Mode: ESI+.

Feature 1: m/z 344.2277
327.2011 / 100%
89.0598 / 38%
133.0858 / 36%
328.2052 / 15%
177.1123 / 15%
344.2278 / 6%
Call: C14H30O8, seen as [M+NH4]+; assigned to heptaethylene glycol, OCCOCCOCCOCCOCCOCCOCCO. Retention time: 140 s.
Ranked candidates for C14H30O8 [M+NH4]+: heptaethylene glycol, OCCOCCOCCOCCOCCOCCOCCO: 0.97; other: 0.03
Peaks: 89.0598 C4H9O2+; 133.0858 C6H13O3+; 177.1123 C8H17O4+ (C6H17NO4 lost); 327.2011 C14H31O8+ (NH3 lost); 344.2278 C14H34NO8+ precursor

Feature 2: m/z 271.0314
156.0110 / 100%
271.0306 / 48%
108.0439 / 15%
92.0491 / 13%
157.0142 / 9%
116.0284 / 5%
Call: sulfamethizole, C9H10N4O2S2, [M+H]+, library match (level 2). SMILES c1cc(N)ccc1S(=O)(=O)Nc1nnc(C)s1. Retention time: 149 s.
Peaks: 92.0491 C6H6N+ (C3H5N3O2S2 lost); 108.0439 C6H6NO+ (C3H5N3OS2 lost); 156.0110 C6H6NO2S+ (C3H5N3S lost); 271.0306 C9H11N4O2S2+ precursor

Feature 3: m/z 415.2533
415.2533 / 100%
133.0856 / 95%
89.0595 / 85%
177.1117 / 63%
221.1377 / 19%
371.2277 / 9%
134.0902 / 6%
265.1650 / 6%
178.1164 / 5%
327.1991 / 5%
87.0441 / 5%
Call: [M+H]+, C18H38O10, OCCOCCOCCOCCOCCOCCOCCOCCOCCO, Nonaethylene glycol [level 2]. Retention time: 155 s.
Peaks: 87.0441 C4H7O2+; 89.0595 C4H9O2+; 133.0856 C6H13O3+; 177.1117 C8H17O4+; 221.1377 C10H21O5+ (C8H18O5 lost); 265.1650 C12H25O6+ (C6H14O4 lost); 327.1991 C14H31O8+ (C4H8O2 lost); 371.2277 C16H35O9+ (C2H4O lost); 415.2533 C18H39O10+ precursor

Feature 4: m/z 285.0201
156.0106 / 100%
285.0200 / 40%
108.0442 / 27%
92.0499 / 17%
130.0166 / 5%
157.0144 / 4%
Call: Putatively Sulfachloropyridazine (C10H9ClN4O2S, [M+H]+): Nc1ccc(S(=O)(=O)Nc2ccc(Cl)nn2)cc1 Ambiguous: Sulfaclozine (Nc1ccc(S(=O)(=O)Nc2cncc(Cl)n2)cc1) fits too. Retention time: 167 s.
Peaks: 92.0499 C6H6N+ (C4H4ClN3O2S lost); 108.0442 C6H6NO+ (C4H4ClN3OS lost); 130.0166 C4H5ClN3+ (C6H5NO2S lost); 156.0106 C6H6NO2S+ (C4H4ClN3 lost); 285.0200 C10H10ClN4O2S+ precursor

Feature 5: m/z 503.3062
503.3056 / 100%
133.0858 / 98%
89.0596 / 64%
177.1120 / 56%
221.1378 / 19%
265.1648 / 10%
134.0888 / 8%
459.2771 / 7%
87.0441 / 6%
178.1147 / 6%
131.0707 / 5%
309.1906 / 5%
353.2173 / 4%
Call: [M+H]+, C22H46O12, OCCOCCOCCOCCOCCOCCOCCOCCOCCOCCOCCO, undecaethylene glycol [level 2]. Retention time: 169 s.
Peaks: 87.0441 C4H7O2+; 89.0596 C4H9O2+; 131.0707 C6H11O3+; 133.0858 C6H13O3+; 177.1120 C8H17O4+; 221.1378 C10H21O5+; 265.1648 C12H25O6+; 503.3056 C22H47O12+ precursor

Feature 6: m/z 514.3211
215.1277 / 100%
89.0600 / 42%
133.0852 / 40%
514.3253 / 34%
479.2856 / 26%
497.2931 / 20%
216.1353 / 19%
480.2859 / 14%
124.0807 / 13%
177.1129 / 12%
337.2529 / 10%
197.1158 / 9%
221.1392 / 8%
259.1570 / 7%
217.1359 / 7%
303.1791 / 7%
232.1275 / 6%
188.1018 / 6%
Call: C23H48NO11+; most likely C23H44O11 as [M+NH4]+. No structure assigned. Retention time: 228 s.
Ranked candidates for C23H44O11 [M+NH4]+: O=C(O)CCCCCCCC(=O)OCCOCCOCCOCCOCCOCCOCCO (in silico): 0.20; other: 0.80
Peaks: 89.0600 C4H9O2+; 133.0852 C6H13O3+; 197.1158 C11H17O3+; 215.1277 C11H19O4+; 221.1392 C10H21O5+; 479.2856 C23H43O10+ (H2O + NH3 lost); 497.2931 C23H45O11+ (NH3 lost); 514.3253 C23H48NO11+ precursor

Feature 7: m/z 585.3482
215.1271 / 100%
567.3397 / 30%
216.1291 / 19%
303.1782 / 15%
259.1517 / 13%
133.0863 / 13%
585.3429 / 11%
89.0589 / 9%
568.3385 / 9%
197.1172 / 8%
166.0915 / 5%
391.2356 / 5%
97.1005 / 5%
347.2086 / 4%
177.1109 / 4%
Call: C27H53O13+; most likely C27H52O13 as [M+H]+. No structure assigned. Retention time: 233 s.
Ranked candidates for C27H52O13 [M+H]+: O=C(O)CCCCCCCC(=O)OCCOCCOCCOCCOCCOCCOCCOCCOCCO (in silico): 0.17; O=C(CCCCCCCC(=O)OCCOCCOCCOCCOCCO)OCCOCCOCCOCCO (in silico): 0.04; other: 0.79
Peaks: 89.0589 C4H9O2+; 97.1005 C7H13+; 133.0863 C6H13O3+; 177.1109 C8H17O4+; 197.1172 C11H17O3+; 215.1271 C11H19O4+; 303.1782 C15H27O6+; 567.3397 C27H51O12+ (H2O lost); 585.3429 C27H53O13+ precursor

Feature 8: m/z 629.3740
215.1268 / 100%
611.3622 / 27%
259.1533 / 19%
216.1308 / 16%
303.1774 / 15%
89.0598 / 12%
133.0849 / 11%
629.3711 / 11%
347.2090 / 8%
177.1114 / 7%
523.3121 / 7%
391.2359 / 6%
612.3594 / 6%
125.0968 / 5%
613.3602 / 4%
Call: C29H57O14+; most likely C29H56O14 as [M+H]+. No structure assigned. Retention time: 235 s.
Ranked candidates for C29H56O14 [M+H]+: O=C(O)CCCCCCCC(=O)OCCOCCOCCOCCOCCOCCOCCOCCOCCOCCO (in silico): 0.20; other: 0.80
Peaks: 89.0598 C4H9O2+; 125.0968 C8H13O+; 133.0849 C6H13O3+; 177.1114 C8H17O4+; 215.1268 C11H19O4+; 259.1533 C13H23O5+; 523.3121 C25H47O11+ (C4H10O3 lost); 611.3622 C29H55O13+ (H2O lost); 629.3711 C29H57O14+ precursor

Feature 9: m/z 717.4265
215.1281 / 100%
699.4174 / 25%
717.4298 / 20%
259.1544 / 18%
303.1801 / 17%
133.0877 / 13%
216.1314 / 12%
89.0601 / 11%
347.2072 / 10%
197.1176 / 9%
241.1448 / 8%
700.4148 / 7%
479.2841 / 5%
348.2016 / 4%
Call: C33H65O16+; most likely C33H64O16 as [M+H]+. No structure assigned. Retention time: 239 s.
Ranked candidates for C33H64O16 [M+H]+: O=C(O)CCCCCCCC(=O)OCCOCCOCCOCCOCCOCCOCCOCCOCCOCCOCCOCCO (in silico): 0.21; other: 0.79
Peaks: 89.0601 C4H9O2+; 197.1176 C11H17O3+; 215.1281 C11H19O4+; 259.1544 C13H23O5+; 303.1801 C15H27O6+; 347.2072 C17H31O7+; 479.2841 C23H43O10+; 699.4174 C33H63O15+ (H2O lost); 717.4298 C33H65O16+ precursor

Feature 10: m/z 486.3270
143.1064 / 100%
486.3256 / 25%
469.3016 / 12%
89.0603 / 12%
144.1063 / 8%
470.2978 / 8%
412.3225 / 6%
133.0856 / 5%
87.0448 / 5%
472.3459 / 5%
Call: C22H48NO10+; most likely C22H44O10 as [M+NH4]+. No structure assigned. Retention time: 254 s.
Ranked candidates for C22H44O10 [M+NH4]+: CCCCCC(=O)OCCOCCOCCOCCOCCOCCOCCOCCO: 0.45; other: 0.55
Peaks: 87.0448 C4H7O2+; 89.0603 C4H9O2+; 133.0856 C6H13O3+; 143.1064 C8H15O2+; 469.3016 C22H45O10+ (NH3 lost); 470.2978 C21H44NO10+ (CH4 lost); 486.3256 C22H48NO10+ precursor

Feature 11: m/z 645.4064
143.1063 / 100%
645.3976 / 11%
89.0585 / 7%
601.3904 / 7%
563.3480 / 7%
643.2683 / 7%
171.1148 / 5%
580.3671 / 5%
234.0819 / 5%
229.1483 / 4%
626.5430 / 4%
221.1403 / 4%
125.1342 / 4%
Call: Composition C30H61O14+; not identified further. Retention time: 264 s.
Peaks: 89.0585 C4H9O2+; 143.1063 C8H15O2+; 645.3976 C30H61O14+ precursor

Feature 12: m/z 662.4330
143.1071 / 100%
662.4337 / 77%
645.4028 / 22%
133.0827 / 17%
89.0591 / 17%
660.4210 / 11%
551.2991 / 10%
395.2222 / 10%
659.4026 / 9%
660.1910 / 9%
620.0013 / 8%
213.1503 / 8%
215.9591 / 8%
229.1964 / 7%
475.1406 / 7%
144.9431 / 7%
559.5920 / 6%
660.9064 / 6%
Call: Composition C30H64NO14+; not identified further. Retention time: 264 s.
Peaks: 89.0591 C4H9O2+; 143.1071 C8H15O2+; 645.4028 C30H61O14+ (NH3 lost); 662.4337 C30H64NO14+ precursor

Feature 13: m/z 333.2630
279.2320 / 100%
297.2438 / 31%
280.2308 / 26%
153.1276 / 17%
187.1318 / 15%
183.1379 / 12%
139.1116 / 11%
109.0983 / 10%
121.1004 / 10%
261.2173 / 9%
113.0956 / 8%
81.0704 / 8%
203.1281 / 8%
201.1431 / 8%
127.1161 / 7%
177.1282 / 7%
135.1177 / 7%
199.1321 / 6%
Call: C18H37O5+; most likely C18H36O5 as [M+H]+. No structure assigned. Likely class: Fatty Acyls. Retention time: 286 s.
Ranked candidates for C18H36O5 [M+H]+: 10,11,12-trihydroxyoctadecanoic acid, CCCCCCC(O)C(O)C(O)CCCCCCCCC(=O)O: 0.09; 9,11,12-trihydroxyoctadecanoic acid, CCCCCCC(O)C(O)CC(O)CCCCCCCC(=O)O: 0.04; 9,10,12-trihydroxyoctadecanoic acid, CCCCCCC(O)CC(O)C(O)CCCCCCCC(=O)O: 0.04; Isophloionolic acid, O=C(O)CCCCCCCC(O)C(O)CCCCCCCCO: 0.03; other: 0.80
Peaks: 81.0704 C6H9+; 113.0956 C7H13O+; 121.1004 C9H13+; 139.1116 C9H15O+ (C9H22O4 lost); 153.1276 C10H17O+ (C8H20O4 lost); 177.1282 C12H17O+ (C6H20O4 lost); 183.1379 C11H19O2+ (C7H18O3 lost); 187.1318 C10H19O3+ (C8H18O2 lost); 203.1281 C10H19O4+ (C8H18O lost); 279.2320 C18H31O2+ (3 H2O lost)

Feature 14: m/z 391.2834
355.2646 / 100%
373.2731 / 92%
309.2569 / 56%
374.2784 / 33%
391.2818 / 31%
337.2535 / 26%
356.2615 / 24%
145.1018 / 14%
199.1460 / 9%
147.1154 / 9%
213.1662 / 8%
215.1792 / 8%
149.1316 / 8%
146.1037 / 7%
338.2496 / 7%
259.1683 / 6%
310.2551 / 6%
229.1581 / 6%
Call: Formula C24H38O4, ion [M+H]+. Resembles 12-Ketolithocholic acid (CC(CCC(=O)O)C1CCC2C3CCC4CC(O)CCC4(C)C3CC(=O)C12C) but not peak for peak; possibly an isomer. Retention time: 304 s.
Peaks: 145.1018 C11H13+; 149.1316 C11H17+; 215.1792 C16H23+ (C8H16O4 lost); 229.1581 C16H21O+ (C8H18O3 lost); 259.1683 C17H23O2+ (C7H16O2 lost); 309.2569 C23H33+ (CH6O4 lost); 337.2535 C24H33O+ (3 H2O lost); 355.2646 C24H35O2+ (2 H2O lost); 373.2731 C24H37O3+ (H2O lost); 391.2818 C24H39O4+ precursor

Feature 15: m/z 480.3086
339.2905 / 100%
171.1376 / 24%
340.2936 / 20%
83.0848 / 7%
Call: LPE 18:1, C23H46NO7P, [M+H]+; lysophosphatidylethanolamine by its class-specific fragments. Retention time: 305 s.
Peaks: 83.0848 C6H11+; 171.1376 C10H19O2+; 339.2905 C21H39O3+ (C2H8NO4P lost)

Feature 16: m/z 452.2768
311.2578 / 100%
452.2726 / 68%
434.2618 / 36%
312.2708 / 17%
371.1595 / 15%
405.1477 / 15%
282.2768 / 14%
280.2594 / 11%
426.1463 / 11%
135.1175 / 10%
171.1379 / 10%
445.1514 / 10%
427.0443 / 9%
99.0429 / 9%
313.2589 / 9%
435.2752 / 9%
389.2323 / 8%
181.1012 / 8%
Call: Lipid: LPE 16:1 (C21H42NO7P, [M+H]+). Retention time: 327 s.
Peaks: 99.0429 C5H7O2+; 135.1175 C10H15+; 171.1379 C10H19O2+; 181.1012 C14H13+; 282.2768 C18H36NO+ (C3H7O6P lost); 311.2578 C19H35O3+ (C2H8NO4P lost); 452.2726 C21H43NO7P+ precursor

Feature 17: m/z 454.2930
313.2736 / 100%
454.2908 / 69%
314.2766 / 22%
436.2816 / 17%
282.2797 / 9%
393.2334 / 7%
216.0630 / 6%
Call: LPE 16:0, C21H44NO7P, [M+H]+; lysophosphatidylethanolamine by its class-specific fragments. Retention time: 349 s.
Peaks: 216.0630 C5H15NO6P+; 282.2797 C18H36NO+ (C3H9O6P lost); 313.2736 C19H37O3+ (C2H8NO4P lost); 436.2816 C21H43NO6P+ (H2O lost); 454.2908 C21H45NO7P+ precursor

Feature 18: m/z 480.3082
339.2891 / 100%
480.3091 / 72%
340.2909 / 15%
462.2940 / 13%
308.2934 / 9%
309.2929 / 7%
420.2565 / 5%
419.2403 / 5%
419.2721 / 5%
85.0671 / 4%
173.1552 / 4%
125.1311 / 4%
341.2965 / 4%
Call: [M+H]+ of LPE 18:1, C23H46NO7P (rule-based lipid annotation). Retention time: 356 s.
Peaks: 308.2934 C20H38NO+ (C3H9O6P lost); 339.2891 C21H39O3+ (C2H8NO4P lost); 462.2940 C23H45NO6P+ (H2O lost); 480.3091 C23H47NO7P+ precursor

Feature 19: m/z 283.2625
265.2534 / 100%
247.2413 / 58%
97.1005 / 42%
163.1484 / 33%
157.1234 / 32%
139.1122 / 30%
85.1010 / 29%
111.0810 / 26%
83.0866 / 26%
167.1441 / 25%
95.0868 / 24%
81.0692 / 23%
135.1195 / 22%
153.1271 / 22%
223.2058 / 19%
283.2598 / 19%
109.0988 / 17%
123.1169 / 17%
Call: Composition C18H35O2+; not identified further. Possibly formed in the source. Retention time: 387 s.
Peaks: 81.0692 C6H9+; 85.1010 C6H13+ (C12H22O2 lost); 97.1005 C7H13+ (C11H22O2 lost); 111.0810 C7H11O+ (C11H24O lost); 123.1169 C9H15+ (C9H20O2 lost); 139.1122 C9H15O+ (C9H20O lost); 153.1271 C10H17O+ (C8H18O lost); 223.2058 C15H27O+ (C3H8O lost); 247.2413 C18H31+ (2 H2O lost); 265.2534 C18H33O+ (H2O lost); 283.2598 C18H35O2+ precursor

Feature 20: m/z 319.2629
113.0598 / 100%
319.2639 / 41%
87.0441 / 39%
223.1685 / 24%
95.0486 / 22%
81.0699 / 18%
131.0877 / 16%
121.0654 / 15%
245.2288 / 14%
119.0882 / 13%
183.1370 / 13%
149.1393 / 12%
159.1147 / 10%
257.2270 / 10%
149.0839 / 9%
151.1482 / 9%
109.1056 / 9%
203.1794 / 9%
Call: Composition C21H35O2+; not identified further. Retention time: 393 s.
Ranked candidates for C21H34O2 [M+H]+: 3alpha-hydroxy-5alpha-pregnan-20-one, CC(=O)C1CCC2C3CCC4CC(O)CCC4(C)C3CCC12C: 0.24; CC(=O)OC1CCC2C3CCC4CCCCC4(C)C3CCC12C: 0.14; CC1CC(=O)CC2CCC3C(CCC4(C)C3CCC4(C)O)C12C: 0.10; 5alpha-pregnan-20beta-ol-3-one, CC(O)C1CCC2C3CCC4CC(=O)CCC4(C)C3CCC12C: 0.06; other: 0.46
Peaks: 81.0699 C6H9+; 87.0441 C4H7O2+; 95.0486 C6H7O+; 113.0598 C6H9O2+; 121.0654 C8H9O+ (C13H26O lost); 151.1482 C11H19+ (C10H16O2 lost); 183.1370 C11H19O2+ (C10H16 lost); 203.1794 C15H23+ (C6H12O2 lost); 223.1685 C14H23O2+ (C7H12 lost); 257.2270 C19H29+ (C2H6O2 lost); 319.2639 C21H35O2+ precursor

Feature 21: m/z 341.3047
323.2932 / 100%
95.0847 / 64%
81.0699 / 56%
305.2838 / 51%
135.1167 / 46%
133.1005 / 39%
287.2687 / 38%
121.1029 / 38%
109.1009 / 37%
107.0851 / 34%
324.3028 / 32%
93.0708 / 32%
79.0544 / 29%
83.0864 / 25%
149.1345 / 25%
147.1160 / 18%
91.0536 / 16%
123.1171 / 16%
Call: C21H41O3+; most likely C21H40O3 as [M+H]+. No structure assigned. Retention time: 399 s.
Ranked candidates for C21H40O3 [M+H]+: henicosa-12,15-diene-1,2,4-triol, CCCCCC=CCC=CCCCCCCCC(O)CC(O)CO: 0.27; henicosa-12,15-diene-1,2,3-triol, CCCCCC=CCC=CCCCCCCCCC(O)C(O)CO: 0.05; other: 0.68
Peaks: 79.0544 C6H7+; 81.0699 C6H9+; 91.0536 C7H7+; 95.0847 C7H11+; 107.0851 C8H11+; 109.1009 C8H13+; 123.1171 C9H15+; 133.1005 C10H13+; 135.1167 C10H15+; 147.1160 C11H15+ (C10H26O3 lost); 305.2838 C21H37O+ (2 H2O lost); 323.2932 C21H39O2+ (H2O lost)

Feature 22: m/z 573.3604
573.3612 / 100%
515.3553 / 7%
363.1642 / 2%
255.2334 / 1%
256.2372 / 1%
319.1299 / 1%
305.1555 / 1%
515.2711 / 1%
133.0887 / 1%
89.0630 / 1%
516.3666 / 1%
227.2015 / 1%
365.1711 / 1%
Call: C28H54NaO10+; most likely C28H54O10 as [M+Na]+. No structure assigned. Retention time: 413 s.
Ranked candidates for C28H54O10 [M+Na]+: CCCCCCCCCCCCCC(=O)OCCOCCOCCOCCOCCOCCOCC(=O)O (in silico): 0.22; other: 0.78
Peaks: 227.2015 C14H27O2+; 305.1555 C12H26NaO7+; 573.3612 C28H54NaO10+ precursor

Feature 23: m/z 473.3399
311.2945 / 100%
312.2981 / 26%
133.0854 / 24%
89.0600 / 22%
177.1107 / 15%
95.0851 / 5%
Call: Not annotated. Retention time: 474 s.

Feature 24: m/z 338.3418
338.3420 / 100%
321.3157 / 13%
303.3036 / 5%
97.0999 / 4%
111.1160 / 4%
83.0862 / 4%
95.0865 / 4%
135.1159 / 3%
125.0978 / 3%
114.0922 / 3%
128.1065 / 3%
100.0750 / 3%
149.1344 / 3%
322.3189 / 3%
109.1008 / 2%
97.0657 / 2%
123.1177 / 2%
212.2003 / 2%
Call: C22H44NO+; most likely C22H43NO as [M+H]+. No structure assigned. Retention time: 501 s.
Peaks: 83.0862 C6H11+; 100.0750 C5H10NO+; 109.1008 C8H13+; 111.1160 C8H15+; 128.1065 C7H14NO+; 135.1159 C10H15+; 212.2003 C13H26NO+ (C9H18 lost); 303.3036 C22H39+ (H2O + NH3 lost); 321.3157 C22H41O+ (NH3 lost); 338.3420 C22H44NO+ precursor

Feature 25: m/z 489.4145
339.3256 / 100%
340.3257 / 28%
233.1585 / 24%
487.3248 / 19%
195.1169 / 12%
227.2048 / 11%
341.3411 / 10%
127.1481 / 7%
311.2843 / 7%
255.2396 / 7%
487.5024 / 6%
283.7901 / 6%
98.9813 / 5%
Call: C28H57O6+; most likely C28H56O6 as [M+H]+. No structure assigned. Likely class: Fatty Acyls. Retention time: 521 s.
Ranked candidates for C28H56O6 [M+H]+: CCCCCCCCCCCCCCCCCCCC(=O)OCCOCCOCCOCCO (in silico): 0.19; other: 0.81
Peaks: 127.1481 C9H19+; 339.3256 C22H43O2+ (C6H14O4 lost); 341.3411 C22H45O2+ (C6H12O4 lost)

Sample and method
Organism or sample type: Homo sapiens
Mass spectrometer: maXis
Study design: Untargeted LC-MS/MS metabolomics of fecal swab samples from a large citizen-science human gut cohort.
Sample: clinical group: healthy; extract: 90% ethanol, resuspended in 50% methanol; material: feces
Project: AmericanGut3K dataset
Accession: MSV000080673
